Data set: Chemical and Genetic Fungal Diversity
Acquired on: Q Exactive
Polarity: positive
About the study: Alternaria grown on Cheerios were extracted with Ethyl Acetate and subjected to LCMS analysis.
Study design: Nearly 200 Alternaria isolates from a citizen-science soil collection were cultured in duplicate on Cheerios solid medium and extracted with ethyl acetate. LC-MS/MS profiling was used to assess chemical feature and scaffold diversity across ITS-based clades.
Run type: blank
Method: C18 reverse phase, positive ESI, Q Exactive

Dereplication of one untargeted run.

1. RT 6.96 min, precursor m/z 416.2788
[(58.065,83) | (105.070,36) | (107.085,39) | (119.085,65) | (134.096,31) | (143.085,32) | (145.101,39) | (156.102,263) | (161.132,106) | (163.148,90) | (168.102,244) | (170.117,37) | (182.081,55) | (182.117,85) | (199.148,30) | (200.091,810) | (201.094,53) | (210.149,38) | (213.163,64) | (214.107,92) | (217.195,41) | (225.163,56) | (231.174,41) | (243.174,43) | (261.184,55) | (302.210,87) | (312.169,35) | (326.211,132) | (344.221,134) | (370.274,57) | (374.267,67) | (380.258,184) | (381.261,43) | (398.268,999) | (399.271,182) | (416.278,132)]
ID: Level 3: related to the [M+H]+ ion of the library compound, CCC(C)c1c(O)c(C(=O)C2C3C(C)CC(C)CC3C=CC2C2(C)OC2C)c(O)n1C, with -CH2 (-14.0157 Da). So [M+H]+ of C25H37NO4. Suggests one CH2 fewer (demethylated form or lower homolog). The formula is firmer than the structure.
Fragment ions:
- 105.070: C8H9+
- 107.085: C8H11+
- 119.085: C9H11+
- 143.085: C11H11+
- 145.101: C11H13+
- 156.102: C8H14NO2+
- 161.132: C12H17+
- 163.148: C12H19+
- 168.102: C9H14NO2+
- 170.117: C9H16NO2+
- 182.081: C9H12NO3+
- 182.117: C10H16NO2+
- 199.148: C15H19+
- 200.091: C9H14NO4+
- 210.149: C12H20NO2+
- 213.163: C16H21+
- 214.107: C10H16NO4+
- 217.195: C16H25+ (loss of C9H13NO4)
- 225.163: C17H21+ (loss of C8H17NO4)
- 231.174: C16H23O+ (loss of C9H15NO3)
- 243.174: C17H23O+ (loss of C8H15NO3)
- 261.184: C17H25O2+ (loss of C8H13NO2)
- 302.210: C19H28NO2+ (loss of C6H10O2)
- 326.211: C21H28NO2+ (loss of C4H10O2)
- 344.221: C21H30NO3+ (loss of C4H8O)
- 370.274: C24H36NO2+ (loss of CH2O2)
- 374.267: C23H36NO3+ (loss of C2H2O)
- 380.258: C25H34NO2+ (loss of 2 H2O)
- 398.268: C25H36NO3+ (loss of H2O)
- 416.278: precursor

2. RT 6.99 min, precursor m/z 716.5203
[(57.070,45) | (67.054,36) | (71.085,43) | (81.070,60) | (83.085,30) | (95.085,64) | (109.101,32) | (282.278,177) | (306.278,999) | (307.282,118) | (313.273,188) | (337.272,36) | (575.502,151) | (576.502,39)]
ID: Lipid PE 34:2 (C39H74NO8P, [M+H]+); chains and positions are not fixed.
Fragment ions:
- 57.070: C4H9+
- 71.085: C5H11+
- 81.070: C6H9+
- 95.085: C7H11+
- 282.278: C18H36NO+
- 306.278: C20H36NO+
- 313.273: C19H37O3+
- 575.502: C37H67O4+ (loss of C2H8NO4P)

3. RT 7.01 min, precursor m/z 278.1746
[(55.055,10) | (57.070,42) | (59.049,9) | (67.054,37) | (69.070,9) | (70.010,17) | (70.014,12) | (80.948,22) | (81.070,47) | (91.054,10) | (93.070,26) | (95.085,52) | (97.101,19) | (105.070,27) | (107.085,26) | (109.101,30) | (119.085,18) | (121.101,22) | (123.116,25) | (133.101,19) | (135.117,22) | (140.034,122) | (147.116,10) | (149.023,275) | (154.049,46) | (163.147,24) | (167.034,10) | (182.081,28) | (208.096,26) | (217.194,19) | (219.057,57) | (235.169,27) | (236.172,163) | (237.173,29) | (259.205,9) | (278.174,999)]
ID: C16H24NO3+; most likely C16H23NO3 as [M+H]+. No structure assigned.
Fragment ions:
- 57.070: C4H9+
- 67.054: C5H7+
- 81.070: C6H9+ (loss of C10H15NO3)
- 93.070: C7H9+ (loss of C9H15NO3)
- 95.085: C7H11+ (loss of C9H13NO3)
- 97.101: C7H13+ (loss of C9H11NO3)
- 105.070: C8H9+ (loss of C8H15NO3)
- 107.085: C8H11+ (loss of C8H13NO3)
- 109.101: C8H13+ (loss of C8H11NO3)
- 119.085: C9H11+ (loss of C7H13NO3)
- 121.101: C9H13+ (loss of C7H11NO3)
- 123.116: C9H15+ (loss of C7H9NO3)
- 133.101: C10H13+ (loss of C6H11NO3)
- 135.117: C10H15+ (loss of C6H9NO3)
- 140.034: C6H6NO3+ (loss of C10H18)
- 149.023: C8H5O3+ (loss of C8H19N)
- 154.049: C7H8NO3+ (loss of C9H16)
- 163.147: C12H19+ (loss of C4H5NO3)
- 182.081: C9H12NO3+ (loss of C7H12)
- 208.096: C11H14NO3+ (loss of C5H10)
- 235.169: C15H23O2+ (loss of HNCO)
- 278.174: precursor
Possible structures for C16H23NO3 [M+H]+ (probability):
- Cordypyridone B, C=CC1(C)CC(C)CC(C)C1c1c(O)ccn(O)c1=O: 0.11
- C=CCC1CC(C)CC(C)C1c1c(O)ccn(O)c1=O: 0.04
- CC1CC(C)C2c3c(ccn(O)c3=O)OC(C)C2(C)C1: 0.03
- other: 0.82

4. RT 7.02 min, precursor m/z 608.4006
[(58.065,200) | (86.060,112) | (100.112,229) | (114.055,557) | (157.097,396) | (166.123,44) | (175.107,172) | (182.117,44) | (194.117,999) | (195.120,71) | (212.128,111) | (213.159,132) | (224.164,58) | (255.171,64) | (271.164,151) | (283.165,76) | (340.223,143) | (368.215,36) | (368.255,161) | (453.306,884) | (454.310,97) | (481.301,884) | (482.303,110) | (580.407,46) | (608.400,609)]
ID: C31H54N5O7+; most likely C31H53N5O7 as [M+H]+. No structure assigned. Likely class: Peptidomimetics.
Fragment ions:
- 58.065: C3H8N+
- 86.060: C4H8NO+
- 100.112: C6H14N+
- 114.055: C5H8NO2+
- 157.097: C7H13N2O2+
- 166.123: C10H16NO+
- 175.107: C7H15N2O3+
- 182.117: C10H16NO2+
- 194.117: C11H16NO2+
- 212.128: C11H18NO3+
- 213.159: C11H21N2O2+
- 224.164: C13H22NO2+
- 255.171: C13H23N2O3+
- 271.164: C13H23N2O4+
- 283.165: C14H23N2O4+
- 340.223: C17H30N3O4+
- 368.255: C19H34N3O4+
- 453.306: C23H41N4O5+ (loss of C8H13NO2)
- 481.301: C24H41N4O6+ (loss of C7H13NO)
- 580.407: C30H54N5O6+ (loss of CO)
- 608.400: precursor
Possible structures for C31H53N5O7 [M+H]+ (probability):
- CCC(C)C1NC(=O)C2CCCN2C(=O)C(C(C)CC)OC(=O)CCNC(=O)C(C)N(C)C(=O)C(C(C)CC)N(C)C1=O: 0.07
- CCC(C)C1N=C(O)C2CCCN2C(=O)C(CC(C)C)OC(=O)CCN=C(O)C(C)N(C)C(=O)C(C(C)CC)N(C)C1=O: 0.06
- other: 0.87

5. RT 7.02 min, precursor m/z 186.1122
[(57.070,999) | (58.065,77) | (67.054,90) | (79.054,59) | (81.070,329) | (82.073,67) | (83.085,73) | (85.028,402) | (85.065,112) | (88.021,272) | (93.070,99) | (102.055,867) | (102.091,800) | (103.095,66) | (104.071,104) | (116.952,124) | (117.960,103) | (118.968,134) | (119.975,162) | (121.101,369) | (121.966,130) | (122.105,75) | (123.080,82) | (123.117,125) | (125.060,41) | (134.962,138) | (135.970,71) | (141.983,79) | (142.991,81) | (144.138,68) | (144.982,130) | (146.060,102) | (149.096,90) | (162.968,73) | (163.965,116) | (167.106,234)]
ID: C9H16NO3+; most likely C9H15NO3 as [M+H]+. No structure assigned.
Fragment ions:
- 57.070: C4H9+ (loss of C5H7NO3)
- 58.065: C3H8N+ (loss of C6H8O3)
- 67.054: C5H7+ (loss of C4H9NO3)
- 79.054: C6H7+ (loss of C3H9NO3)
- 81.070: C6H9+ (loss of C3H7NO3)
- 83.085: C6H11+ (loss of C3H5NO3)
- 85.028: C4H5O2+ (loss of C5H11NO)
- 85.065: C5H9O+ (loss of C4H7NO2)
- 93.070: C7H9+ (loss of C2H7NO3)
- 102.055: C4H8NO2+ (loss of C5H8O)
- 102.091: C5H12NO+ (loss of C4H4O2)
- 104.071: C4H10NO2+ (loss of C5H6O)
- 123.080: C8H11O+ (loss of CH5NO2)
- 125.060: C7H9O2+ (loss of C2H7NO)
Possible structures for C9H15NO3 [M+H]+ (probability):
- 2-methyl-N-(3-oxobutanoyl)butanamide, CCC(C)C(=O)NC(=O)CC(C)=O: 0.04
- N-(3-oxobutanoyl)pentanamide, CCCCC(=O)NC(=O)CC(C)=O: 0.03
- CC(=O)CC(=O)NC(=O)CC(C)C (in silico): 0.03
- other: 0.90
